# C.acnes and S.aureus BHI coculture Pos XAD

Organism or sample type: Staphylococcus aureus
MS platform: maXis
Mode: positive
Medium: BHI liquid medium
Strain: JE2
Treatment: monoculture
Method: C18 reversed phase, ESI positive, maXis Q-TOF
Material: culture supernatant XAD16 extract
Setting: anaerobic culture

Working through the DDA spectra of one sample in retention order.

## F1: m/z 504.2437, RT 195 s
• add_peak(129.1014, 4) "C6H13N2O+"
• add_peak(130.0486, 6) "C5H8NO3+"
• add_peak(136.0742, 5) "C8H10NO+"
• add_peak(147.0749, 38) "C5H11N2O3+"
• add_peak(227.1027, 11) "C13H13N3O+•"
• add_peak(233.1277, 26) "C13H17N2O2+"
• add_peak(234.1305, 4)
• add_peak(244.1283, 100)
• add_peak(245.1303, 17)
• add_peak(261.1232, 7)
Assignment: The ion is C24H34N5O7+. Estimated probability 1.00.

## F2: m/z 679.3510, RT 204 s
• add_peak(110.0695, 30) "C5H8N3+"
• add_peak(147.0754, 8) "C5H11N2O3+"
• add_peak(155.0911, 31) "C6H11N4O+"
• add_peak(186.0869, 9)
• add_peak(244.1279, 75)
• add_peak(245.1315, 8)
• add_peak(249.0972, 20)
• add_peak(266.1243, 73)
• add_peak(267.1273, 9)
• add_peak(299.1714, 11)
• add_peak(305.1337, 20)
• add_peak(323.1453, 45)
• add_peak(408.2358, 53)
• add_peak(409.2357, 10)
• add_peak(436.2303, 100)
• add_peak(437.2314, 26)
• add_peak(457.2002, 12)
• add_peak(679.3493, 76)
Assignment: C29H47N10O9+; most likely C29H46N10O9 as [M+H]+. No structure assigned. Class: Polypeptides. Estimated probability 0.99.
Candidates for C29H46N10O9 [M+H]+, with the chance of each: CC(C)CC(NC(=O)CNC(=O)C(CCC(N)=O)NC(=O)C(N)Cc1cnc[nH]1)C(=O)N1CCCC1C(=O)NC(CCC(N)=O)C(=O)O: 46%; CCC(C)C(NC(=O)CNC(=O)C(CCC(N)=O)NC(=O)C(N)Cc1cnc[nH]1)C(=O)N1CCCC1C(=O)NC(CCC(N)=O)C(=O)O (in silico): 5%; none of these: 49%

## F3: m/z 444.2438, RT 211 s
• add_peak(129.1006, 8) "C6H13N2O+"
• add_peak(130.0482, 12) "C5H8NO3+"
• add_peak(143.0791, 5)
• add_peak(147.0751, 46) "C5H11N2O3+"
• add_peak(171.0749, 9) "C7H11N2O3+"
• add_peak(173.1271, 25) "C8H17N2O2+"
• add_peak(227.1012, 16) "C10H15N2O4+"
• add_peak(244.1277, 100) "C10H18N3O4+"
• add_peak(245.1305, 13)
• add_peak(345.1775, 4)
Assignment: C19H34N5O7+; most likely C19H33N5O7 as [M+H]+. No structure assigned. Estimated probability 0.97.
Candidates for C19H33N5O7 [M+H]+, with the chance of each: CCC(C)C(NC(=O)C(N)CO)C(=O)N1CCCC1C(=O)NC(CCC(N)=O)C(=O)O (in silico): 13%; CC(C)CC(NC(=O)C(N)CO)C(=O)N1CCCC1C(=O)NC(CCC(N)=O)C(=O)O (in silico): 6%; none of these: 81%

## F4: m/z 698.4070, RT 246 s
• add_peak(171.1117, 8) "C8H15N2O2+"
• add_peak(183.1477, 33) "C10H19N2O+"
• add_peak(199.1064, 9) "C9H15N2O3+"
• add_peak(211.1427, 48) "C11H19N2O2+"
• add_peak(215.1377, 8) "C10H19N2O3+"
• add_peak(217.1171, 65)
• add_peak(218.1205, 7)
• add_peak(268.1646, 23)
• add_peak(294.1801, 20)
• add_peak(312.1904, 100)
• add_peak(313.1935, 17)
• add_peak(318.1649, 43)
• add_peak(383.2278, 17)
• add_peak(482.2964, 27)
• add_peak(483.2997, 7)
• add_peak(510.2917, 7) "C29H40N3O5+"
• add_peak(528.3018, 55) "C29H42N3O6+"
• add_peak(529.3050, 15)
Assignment: C32H56N7O10+; most likely C32H55N7O10 as [M+H]+. No structure assigned. Class: Polypeptides. Estimated probability 0.99.

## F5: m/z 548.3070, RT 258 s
• add_peak(120.0792, 6) "C8H10N+"
• add_peak(129.1010, 7) "C6H13N2O+"
• add_peak(136.0747, 42) "C8H10NO+"
• add_peak(171.0765, 8)
• add_peak(183.1484, 100) "C10H19N2O+"
• add_peak(184.1507, 13)
• add_peak(189.1227, 25) "C8H17N2O3+"
• add_peak(197.1271, 6) "C10H17N2O2+"
• add_peak(211.1428, 57) "C11H19N2O2+"
• add_peak(212.1457, 7)
• add_peak(229.1530, 18) "C11H21N2O3+"
• add_peak(233.1270, 15) "C13H17N2O2+"
• add_peak(235.1428, 29) "C13H19N2O2+"
• add_peak(244.1286, 6)
• add_peak(261.1248, 10) "C19H17O+"
• add_peak(263.1376, 9) "C14H19N2O3+"
• add_peak(286.1753, 98)
• add_peak(287.1780, 15)
Assignment: C27H42N5O7+; most likely C27H41N5O7 as [M+H]+. No structure assigned. Class: Polypeptides. Estimated probability 0.99.
Candidates for C27H41N5O7 [M+H]+, with the chance of each: CC(C)CC(NC(=O)C1CCCN1C(=O)C(NC(=O)C(N)Cc1ccc(O)cc1)C(C)C)C(=O)NCC(=O)O (in silico): 8%; CCC(C)C(NC(=O)C1CCCN1C(=O)C(NC(=O)C(N)Cc1ccc(O)cc1)C(C)C)C(=O)NCC(=O)O (in silico): 4%; none of these: 88%

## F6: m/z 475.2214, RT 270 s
• add_peak(127.0850, 8) "C6H11N2O+"
• add_peak(129.1010, 5) "C6H13N2O+"
• add_peak(155.0800, 8) "C7H11N2O2+"
• add_peak(171.0753, 30) "C7H11N2O3+"
• add_peak(183.1471, 6) "C10H19N2O+"
• add_peak(219.0787, 19)
• add_peak(229.1535, 100) "C11H21N2O3+"
• add_peak(230.1562, 12)
• add_peak(263.1387, 14) "C11H23N2O3S+"
• add_peak(320.1588, 6)
Assignment: C20H35N4O7S+; most likely C20H34N4O7S as [M+H]+. No structure assigned. Estimated probability 0.97.
Candidates for C20H34N4O7S [M+H]+, with the chance of each: CCC(C)C(NC(=O)C1CCCN1C(=O)C(CCSC)NC(=O)C(N)CC(=O)O)C(=O)O (in silico): 12%; CSCCC(NC(=O)C(N)CC(=O)O)C(=O)N1CCCC1C(=O)NC(CC(C)C)C(=O)O (in silico): 4%; none of these: 84%

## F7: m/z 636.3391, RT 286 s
• add_peak(116.0694, 9) "C5H10NO2+"
• add_peak(120.0795, 11) "C8H10N+"
• add_peak(136.0745, 8) "C8H10NO+"
• add_peak(183.1479, 5) "C10H19N2O+"
• add_peak(211.1432, 5) "C11H19N2O2+"
• add_peak(233.1277, 100) "C13H17N2O2+"
• add_peak(233.1639, 14) "C14H21N2O+"
• add_peak(234.1307, 15)
• add_peak(261.1225, 68) "C14H17N2O3+"
• add_peak(261.1582, 12) "C15H21N2O2+"
• add_peak(262.1254, 10)
• add_peak(279.1331, 20) "C14H19N2O4+"
• add_peak(358.2114, 6)
• add_peak(376.1857, 27)
• add_peak(377.1893, 6)
Assignment: C34H46N5O7+; most likely C34H45N5O7 as [M+H]+. No structure assigned. Estimated probability 1.00.
Candidates for C34H45N5O7 [M+H]+, with the chance of each: CCC(C)C(NC(=O)C(N)Cc1ccccc1)C(=O)N1CCCC1C(=O)NC(Cc1ccc(O)cc1)C(=O)N1CCCC1C(=O)O (in silico): 7%; CC(C)CC(NC(=O)C(N)Cc1ccccc1)C(=O)N1CCCC1C(=O)NC(Cc1ccc(O)cc1)C(=O)N1CCCC1C(=O)O (in silico): 5%; none of these: 88%

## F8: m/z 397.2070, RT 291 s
• add_peak(110.0664, 13)
• add_peak(116.0690, 24) "C5H10NO2+"
• add_peak(120.0807, 33) "C8H10N+"
• add_peak(147.0751, 17) "C5H11N2O3+"
• add_peak(166.0552, 12)
• add_peak(169.0600, 17) "C7H9N2O3+"
• add_peak(183.0761, 15)
• add_peak(183.1473, 60) "C10H19N2O+"
• add_peak(195.1109, 15) "C10H15N2O2+"
• add_peak(219.1467, 14) "C13H19N2O+"
• add_peak(220.1086, 12) "C13H16O3+•"
• add_peak(229.1533, 100) "C11H21N2O3+"
• add_peak(230.1558, 18)
• add_peak(237.1305, 29) "C10H21O6+"
• add_peak(238.1268, 12) "C9H20NO6+"
• add_peak(245.1299, 16)
• add_peak(266.1123, 31)
• add_peak(351.2008, 12) "C17H27N4O4+ loss of CH2O2"
Assignment: The ion is C18H29N4O6+. Estimated probability 0.92.

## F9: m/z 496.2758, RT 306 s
• add_peak(116.0692, 14) "C5H10NO2+"
• add_peak(136.0739, 12) "C8H10NO+"
• add_peak(155.0803, 8) "C7H11N2O2+"
• add_peak(169.0602, 8) "C7H9N2O3+"
• add_peak(183.0753, 20) "C8H11N2O3+"
• add_peak(183.1477, 100) "C10H19N2O+"
• add_peak(184.1510, 12)
• add_peak(211.1432, 9) "C11H19N2O2+"
• add_peak(217.1326, 7) "C13H17N2O+"
• add_peak(230.0758, 6) "C8H12N3O5+"
• add_peak(238.1182, 13)
• add_peak(266.1127, 97)
• add_peak(267.1156, 13)
• add_peak(337.2226, 5)
• add_peak(351.2019, 79)
• add_peak(352.2049, 15)
• add_peak(358.1350, 6)
• add_peak(379.1957, 8)
Assignment: C23H38N5O7+; most likely C23H37N5O7 as [M+H]+. No structure assigned. Class: Polypeptides. Estimated probability 0.98.
Candidates for C23H37N5O7 [M+H]+, with the chance of each: CCC(C)C(NC(=O)C1CCCN1C(=O)CNC(=O)C1CCC(=O)N1)C(=O)NC(C(=O)O)C(C)C (in silico): 8%; CC(C)CC(NC(=O)C1CCCN1C(=O)CNC(=O)C1CCC(=O)N1)C(=O)NC(C(=O)O)C(C)C (in silico): 5%; none of these: 87%

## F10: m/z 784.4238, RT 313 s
• add_peak(169.1328, 14) "C9H17N2O+"
• add_peak(197.1270, 49) "C10H17N2O2+"
• add_peak(198.1293, 6)
• add_peak(199.1060, 9) "C9H15N2O3+"
• add_peak(217.1322, 21) "C13H17N2O+"
• add_peak(227.1014, 28)
• add_peak(229.1171, 5)
• add_peak(245.1257, 17) "C14H17N2O2+"
• add_peak(294.1799, 24)
• add_peak(344.1807, 100)
• add_peak(345.1834, 15)
• add_peak(413.2523, 9)
• add_peak(441.2487, 12)
• add_peak(471.2224, 6)
• add_peak(491.2521, 5) "C29H35N2O5+"
• add_peak(588.3022, 31) "C34H42N3O6+"
• add_peak(589.3036, 9)
• add_peak(784.4255, 6) "C39H58N7O10+ precursor"
Assignment: C39H58N7O10+; most likely C39H57N7O10 as [M+H]+. No structure assigned. Class: Carboxylic acids and derivatives. Estimated probability 0.98.
Candidates for C39H57N7O10 [M+H]+, with the chance of each: CC(C)C(NC(=O)C(CCC(=O)O)NC(=O)C1CCCN1C(=O)C(Cc1ccccc1)NC(=O)C1CCCN1C(=O)C(NC(=O)C1CCCN1)C(C)C)C(=O)O (in silico): 7%; CC(C)C(N)C(=O)N1CCCC1C(=O)N1CCCC1C(=O)NC(Cc1ccccc1)C(=O)N1CCCC1C(=O)NC(CCC(=O)O)C(=O)NC(C(=O)O)C(C)C (in silico): 4%; none of these: 89%

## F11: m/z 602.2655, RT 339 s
• add_peak(116.0695, 12) "C5H10NO2+"
• add_peak(120.0794, 4) "C8H10N+"
• add_peak(167.0805, 9) "C8H11N2O2+"
• add_peak(169.1329, 5) "C9H17N2O+"
• add_peak(215.0840, 5)
• add_peak(217.1326, 100) "C13H17N2O+"
• add_peak(218.1352, 13)
• add_peak(229.1543, 6)
• add_peak(243.0790, 6)
• add_peak(245.1273, 33) "C14H17N2O2+"
• add_peak(246.1296, 4)
• add_peak(257.0950, 6) "C19H13O+"
• add_peak(263.1387, 13)
• add_peak(340.1317, 26)
• add_peak(341.1323, 5)
• add_peak(360.1916, 15)
• add_peak(459.2051, 6) "C28H31N2O2S+"
Assignment: C29H40N5O7S+; most likely C29H39N5O7S as [M+H]+. No structure assigned. Estimated probability 0.97.
Candidates for C29H39N5O7S [M+H]+, with the chance of each: CSCCC(NC(=O)C1CCC(=O)N1)C(=O)N1CCCC1C(=O)NC(Cc1ccccc1)C(=O)N1CCCC1C(=O)O (in silico): 22%; none of these: 78%

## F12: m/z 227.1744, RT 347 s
• add_peak(98.0944, 12)
• add_peak(114.0406, 5)
• add_peak(114.0896, 33) "C6H12NO+"
• add_peak(126.0908, 5) "C7H12NO+"
• add_peak(154.1571, 100) "C10H20N+ loss of C2H3NO2"
• add_peak(155.1600, 13)
• add_peak(170.1035, 5)
• add_peak(182.1523, 40) "C11H20NO+ loss of CH3NO"
• add_peak(185.0693, 6)
• add_peak(199.1793, 23) "C11H23N2O+ loss of CO"
• add_peak(227.1745, 20) "C12H23N2O2+ precursor"
Assignment: C12H23N2O2+; most likely C12H22N2O2 as [M+H]+. No structure assigned. Class: Carboxylic acids and derivatives. Estimated probability 0.98.
Candidates for C12H22N2O2 [M+H]+, with the chance of each: Cyclo(L-leucyl-leucyl), CC(C)CC1NC(=O)C(CC(C)C)NC1=O: 49%; Cyclo-(Leu-Ile), CCC(C)C1N=C(O)C(CC(C)C)N=C1O: 6%; cyclo(L-isoleucyl-isoleucyl), CCC(C)C1NC(=O)C(C(C)CC)NC1=O: 5%; none of these: 40%

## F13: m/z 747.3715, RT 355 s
• add_peak(116.0690, 4) "C5H10NO2+"
• add_peak(229.1543, 6)
• add_peak(233.1274, 100) "C13H17N2O2+"
• add_peak(234.1314, 14)
• add_peak(261.1228, 51) "C17H15N3+•"
• add_peak(262.1253, 8)
• add_peak(279.1329, 11)
• add_peak(372.1911, 9)
• add_peak(376.1864, 28) "C24H26NO3+"
• add_peak(377.1898, 6)
• add_peak(469.2443, 13) "C30H33N2O3+"
• add_peak(604.3132, 4) "C38H42N3O4+"
Assignment: C39H51N6O9+; most likely C39H50N6O9 as [M+H]+. No structure assigned. Class: Polypeptides. Estimated probability 0.96.

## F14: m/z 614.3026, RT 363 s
• add_peak(102.0532, 33) "C4H8NO2+"
• add_peak(120.0790, 13) "C8H10N+"
• add_peak(130.0485, 14) "C5H8NO3+"
• add_peak(132.0995, 22)
• add_peak(183.1467, 17) "C10H19N2O+"
• add_peak(197.1269, 100) "C10H17N2O2+"
• add_peak(211.1422, 11) "C11H19N2O2+"
• add_peak(213.0885, 11) "C14H13O2+"
• add_peak(215.1381, 13) "C10H19N2O3+"
• add_peak(225.1220, 52) "C11H17N2O3+"
• add_peak(229.1534, 54) "C11H21N2O3+"
• add_peak(241.0797, 51) "C10H13N2O5+"
• add_peak(243.1323, 60) "C11H19N2O4+"
• add_peak(244.1318, 12) "C15H18NO2+"
• add_peak(259.0927, 45)
• add_peak(263.1376, 11) "C14H19N2O3+"
• add_peak(326.1700, 12)
• add_peak(354.1631, 39) "C16H24N3O6+"
Assignment: The ion is C27H44N5O11+. Estimated probability 0.91.

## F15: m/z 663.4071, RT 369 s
• add_peak(155.0803, 30) "C7H11N2O2+"
• add_peak(183.1474, 94) "C10H19N2O+"
• add_peak(184.1516, 14)
• add_peak(209.0886, 11)
• add_peak(211.1429, 53) "C11H19N2O2+"
• add_peak(223.1037, 13)
• add_peak(229.1528, 18) "C11H21N2O3+"
• add_peak(231.0609, 18) "C9H7N6O2+"
• add_peak(233.1289, 27) "C18H17+"
• add_peak(259.1801, 14)
• add_peak(261.1236, 18)
• add_peak(287.1722, 10) "C17H23N2O2+"
• add_peak(296.2320, 14)
• add_peak(320.1589, 100)
• add_peak(321.1593, 18)
• add_peak(342.2351, 25) "C17H32N3O4+"
• add_peak(391.2290, 10)
• add_peak(504.3203, 15)
Assignment: C33H55N6O8+; most likely C33H54N6O8 as [M+H]+. No structure assigned. Class: Polypeptides. Estimated probability 0.93.

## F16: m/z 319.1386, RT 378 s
• add_peak(160.0507, 6)
• add_peak(178.0602, 100) "C8H8N3O2+"
• add_peak(179.0626, 14)
• add_peak(188.0422, 7)
• add_peak(205.0723, 30) "C11H11NO3+•"
• add_peak(206.0563, 50)
• add_peak(207.0581, 7)
• add_peak(255.1230, 14) "C14H15N4O+ loss of CH2O2 + H2O"
• add_peak(273.1328, 26) "C14H17N4O2+ loss of CH2O2"
• add_peak(274.1367, 7)
Assignment: C15H19N4O4+; most likely C15H18N4O4 as [M+H]+. No structure assigned. Class: Carboxylic acids and derivatives. Estimated probability 0.96.

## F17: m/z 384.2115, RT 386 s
• add_peak(114.0916, 5)
• add_peak(142.0854, 14) "C7H12NO2+"
• add_peak(155.0786, 5)
• add_peak(169.1330, 8) "C9H17N2O+"
• add_peak(170.0797, 9) "C8H12NO3+"
• add_peak(182.0473, 30)
• add_peak(194.0518, 7)
• add_peak(215.1369, 100) "C10H19N2O3+"
• add_peak(216.1421, 10)
• add_peak(239.1375, 6) "C12H19N2O3+"
• add_peak(250.1113, 23)
• add_peak(267.1321, 34) "C13H19N2O4+"
• add_peak(268.1351, 4)
Assignment: C18H30N3O6+; most likely C18H29N3O6 as [M+H]+. No structure assigned. Estimated probability 0.96.

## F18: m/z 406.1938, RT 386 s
• add_peak(210.0721, 5) "C8H13NNaO4+"
• add_peak(237.1188, 8) "C10H18N2NaO3+"
• add_peak(307.1254, 100)
• add_peak(308.1296, 13)
• add_peak(406.1939, 52) "C18H29N3NaO6+ precursor"
Assignment: C18H29N3NaO6+; most likely C18H29N3O6 as [M+Na]+. No structure assigned. Estimated probability 0.99.

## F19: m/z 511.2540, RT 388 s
• add_peak(130.0639, 10) "C9H8N+"
• add_peak(167.0797, 7) "C8H11N2O2+"
• add_peak(227.1165, 100) "C14H15N2O+"
• add_peak(228.1192, 16)
• add_peak(229.1537, 9) "C11H21N2O3+"
• add_peak(255.1116, 86) "C15H15N2O2+"
• add_peak(256.1146, 14)
• add_peak(283.1069, 16) "C16H15N2O3+"
Assignment: C27H35N4O6+; most likely C27H34N4O6 as [M+H]+. No structure assigned. Estimated probability 0.95.

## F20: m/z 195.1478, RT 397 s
• add_peak(125.1065, 15) "C7H13N2+ loss of C4H6O"
• add_peak(137.0698, 100) "C7H9N2O+ loss of C4H10"
• add_peak(138.0747, 9)
• add_peak(151.0858, 9) "C8H11N2O+ loss of C3H8"
• add_peak(152.0913, 5)
• add_peak(180.1241, 24) "C10H16N2O+•"
• add_peak(181.1282, 5)
• add_peak(195.1473, 55) "C11H19N2O+ precursor"
Assignment: The ion is C11H19N2O+. Estimated probability 0.92.
